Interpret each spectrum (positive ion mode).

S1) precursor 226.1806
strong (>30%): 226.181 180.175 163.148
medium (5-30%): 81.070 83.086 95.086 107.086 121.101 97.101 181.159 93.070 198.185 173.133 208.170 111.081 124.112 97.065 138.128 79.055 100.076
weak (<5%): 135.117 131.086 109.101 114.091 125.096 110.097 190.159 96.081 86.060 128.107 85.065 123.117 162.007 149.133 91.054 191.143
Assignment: Assigned ions: 180.175 C12H22N+, 163.148 C12H19+, 107.086 C8H11+, 95.086 C7H11+, 83.086 C6H11+, 81.070 C6H9+. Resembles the [M+H-H2O]+ spectrum of Brassylic acid (O=C(O)CCCCCCCCCCCC(=O)O, m/z 227.1642); the precursor differs by +HN -O. That gives C13H24NO2+. Likely change: O replaced by NH (such as acid to amide). The link is tentative. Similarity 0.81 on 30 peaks. RT = 444 s

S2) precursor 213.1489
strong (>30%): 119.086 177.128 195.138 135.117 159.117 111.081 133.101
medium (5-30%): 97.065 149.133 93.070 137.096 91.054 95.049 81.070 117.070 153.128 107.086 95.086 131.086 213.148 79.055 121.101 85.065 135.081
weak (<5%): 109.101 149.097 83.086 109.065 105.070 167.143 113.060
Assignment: C12H21O3+; most likely C12H20O3 as [M+H]+. No structure assigned. RT = 429 s

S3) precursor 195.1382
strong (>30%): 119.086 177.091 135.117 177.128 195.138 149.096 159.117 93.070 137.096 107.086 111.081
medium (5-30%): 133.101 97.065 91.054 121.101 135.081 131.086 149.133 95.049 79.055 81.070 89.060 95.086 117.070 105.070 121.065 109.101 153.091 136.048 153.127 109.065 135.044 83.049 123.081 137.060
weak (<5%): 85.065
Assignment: Composition C12H19O2+; not identified further. RT = 430 s

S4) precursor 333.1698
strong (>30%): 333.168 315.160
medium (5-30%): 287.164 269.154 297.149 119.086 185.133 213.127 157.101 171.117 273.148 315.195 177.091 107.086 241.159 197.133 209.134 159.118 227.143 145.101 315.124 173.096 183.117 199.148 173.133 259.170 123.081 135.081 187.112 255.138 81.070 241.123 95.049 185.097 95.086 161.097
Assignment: Unknown. RT = 429 s

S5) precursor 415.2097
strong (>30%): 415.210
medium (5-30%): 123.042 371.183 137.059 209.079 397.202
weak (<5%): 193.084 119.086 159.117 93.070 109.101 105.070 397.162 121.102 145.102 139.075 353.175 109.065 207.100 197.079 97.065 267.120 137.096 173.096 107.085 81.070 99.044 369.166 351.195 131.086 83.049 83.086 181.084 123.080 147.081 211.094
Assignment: C22H32NaO6+; most likely C22H32O6 as [M+Na]+. No structure assigned. RT = 441 s

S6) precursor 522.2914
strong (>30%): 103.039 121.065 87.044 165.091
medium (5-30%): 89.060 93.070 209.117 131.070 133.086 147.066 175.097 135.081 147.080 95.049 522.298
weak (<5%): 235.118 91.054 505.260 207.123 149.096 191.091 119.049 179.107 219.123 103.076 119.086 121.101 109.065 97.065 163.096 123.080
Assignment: C24H44NO11+; most likely C24H40O11 as [M+NH4]+. No structure assigned. RT = 429 s.
Structure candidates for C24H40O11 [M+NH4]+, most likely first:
- 0.27 O=C(O)COCCOCCOCCOCCOCCOCCOCCOCCOc1ccccc1
- 0.73 other

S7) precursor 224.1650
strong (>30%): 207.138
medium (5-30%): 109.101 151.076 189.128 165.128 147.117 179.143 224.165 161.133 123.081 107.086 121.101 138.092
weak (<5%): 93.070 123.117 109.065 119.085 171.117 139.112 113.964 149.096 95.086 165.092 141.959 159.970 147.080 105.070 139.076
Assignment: Composition C13H22NO2+; not identified further. RT = 433 s

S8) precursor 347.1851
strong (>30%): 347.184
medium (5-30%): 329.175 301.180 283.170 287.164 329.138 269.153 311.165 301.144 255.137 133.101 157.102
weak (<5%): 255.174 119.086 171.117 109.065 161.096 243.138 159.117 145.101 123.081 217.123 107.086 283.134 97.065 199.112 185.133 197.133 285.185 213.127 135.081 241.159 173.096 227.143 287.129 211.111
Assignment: Composition C20H27O5+; not identified further. RT = 428 s

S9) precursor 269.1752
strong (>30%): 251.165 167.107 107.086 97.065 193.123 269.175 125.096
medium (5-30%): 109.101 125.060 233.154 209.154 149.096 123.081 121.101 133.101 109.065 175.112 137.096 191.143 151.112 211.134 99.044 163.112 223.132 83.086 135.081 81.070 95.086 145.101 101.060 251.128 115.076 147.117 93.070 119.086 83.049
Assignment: Composition C15H25O4+; not identified further. RT = 426 s

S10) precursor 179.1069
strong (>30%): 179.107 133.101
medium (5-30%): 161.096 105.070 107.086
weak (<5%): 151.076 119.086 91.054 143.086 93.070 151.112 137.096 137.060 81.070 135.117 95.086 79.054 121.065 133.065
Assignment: Fragment formulas: 161.096 C11H13O+, 133.101 C10H13+. Composition C11H15O2+; not identified further. RT = 444 s

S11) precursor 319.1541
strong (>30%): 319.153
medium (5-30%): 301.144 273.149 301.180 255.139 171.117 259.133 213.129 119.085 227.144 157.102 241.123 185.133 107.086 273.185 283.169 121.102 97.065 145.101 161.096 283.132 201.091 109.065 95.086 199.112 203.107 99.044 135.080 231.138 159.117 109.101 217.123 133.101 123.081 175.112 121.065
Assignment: Main product ions: 301.144 C18H21O4+, 273.149 C17H21O3+, 259.133 C16H19O3+, 255.139 C17H19O2+, 213.129 C15H17O+, 171.117 C13H15+. Composition C18H23O5+; not identified further. RT = 425 s

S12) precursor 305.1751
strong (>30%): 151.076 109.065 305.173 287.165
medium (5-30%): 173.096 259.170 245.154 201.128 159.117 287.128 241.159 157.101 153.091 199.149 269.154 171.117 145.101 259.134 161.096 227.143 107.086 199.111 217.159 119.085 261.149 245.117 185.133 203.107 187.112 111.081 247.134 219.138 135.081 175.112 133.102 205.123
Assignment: No confident match or formula. RT = 437 s

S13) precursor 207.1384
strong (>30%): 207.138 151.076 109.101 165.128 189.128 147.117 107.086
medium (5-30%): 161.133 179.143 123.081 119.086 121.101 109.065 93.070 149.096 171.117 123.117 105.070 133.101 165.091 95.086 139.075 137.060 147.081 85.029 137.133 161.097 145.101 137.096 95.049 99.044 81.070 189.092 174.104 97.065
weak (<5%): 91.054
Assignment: Composition C13H19O2+; not identified further. RT = 433 s

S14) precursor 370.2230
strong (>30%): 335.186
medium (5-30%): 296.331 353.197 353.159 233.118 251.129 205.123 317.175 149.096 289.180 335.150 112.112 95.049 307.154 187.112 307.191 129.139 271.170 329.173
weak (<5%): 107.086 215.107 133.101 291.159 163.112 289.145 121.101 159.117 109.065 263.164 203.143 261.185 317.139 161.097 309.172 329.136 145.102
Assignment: C19H32NO6+; most likely C19H28O6 as [M+NH4]+. No structure assigned. RT = 446 s

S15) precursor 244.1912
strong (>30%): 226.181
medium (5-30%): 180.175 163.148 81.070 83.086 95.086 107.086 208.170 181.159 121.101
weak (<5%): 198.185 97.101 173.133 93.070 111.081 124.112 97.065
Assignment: C13H26NO3+; most likely C13H25NO3 as [M+H]+. No structure assigned. RT = 444 s.
Structure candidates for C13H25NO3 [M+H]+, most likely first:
- 0.21 13-amino-13-oxotridecanoic acid, NC(=O)CCCCCCCCCCCC(=O)O (in silico)
- 0.79 other

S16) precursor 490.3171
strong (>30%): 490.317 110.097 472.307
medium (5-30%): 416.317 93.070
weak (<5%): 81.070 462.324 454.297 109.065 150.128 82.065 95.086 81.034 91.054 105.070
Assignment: Composition C28H44NO6+; not identified further. RT = 424 s

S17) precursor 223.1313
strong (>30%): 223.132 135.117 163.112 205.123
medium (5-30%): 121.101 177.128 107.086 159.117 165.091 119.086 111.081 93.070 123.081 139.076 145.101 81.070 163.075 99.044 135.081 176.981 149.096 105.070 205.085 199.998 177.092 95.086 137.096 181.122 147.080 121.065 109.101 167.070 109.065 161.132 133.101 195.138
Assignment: Composition C13H19O3+; not identified further. RT = 440 s

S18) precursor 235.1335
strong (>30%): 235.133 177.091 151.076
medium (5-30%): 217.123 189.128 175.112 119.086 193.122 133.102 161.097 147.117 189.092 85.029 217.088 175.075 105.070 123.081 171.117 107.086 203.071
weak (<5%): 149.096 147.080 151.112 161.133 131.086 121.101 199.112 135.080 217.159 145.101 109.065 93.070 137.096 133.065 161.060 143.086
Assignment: Fragment formulas: 217.123 C14H17O2+, 189.128 C13H17O+, 177.091 C11H13O2+, 151.076 C9H11O2+. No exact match. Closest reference: Eremofortin B, C=C(C)C1CC2(C)C(=CC1=O)C1OC1C(O)C2C ([M+H]+ 249.1485), shifted by -14.0157 (-CH2). Likely C14H18O3, observed as [M+H]+. Treat the relationship as a lead only. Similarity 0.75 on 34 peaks. RT = 434 s

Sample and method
Source given for the study: environmental samples
MS platform: Q Exactive
Study design: Marine dissolved organic matter was extracted from seawater at Ocean Station Papa during the EXPORTS 2018 cruise. Dark bioassay incubations were sampled at initial and stationary phases to track changes in organic matter composition and bacterioplankton. The design compares initial and final time points within incubation experiments.
Material: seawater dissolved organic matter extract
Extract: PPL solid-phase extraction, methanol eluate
Setting: dark incubation experiment
Title: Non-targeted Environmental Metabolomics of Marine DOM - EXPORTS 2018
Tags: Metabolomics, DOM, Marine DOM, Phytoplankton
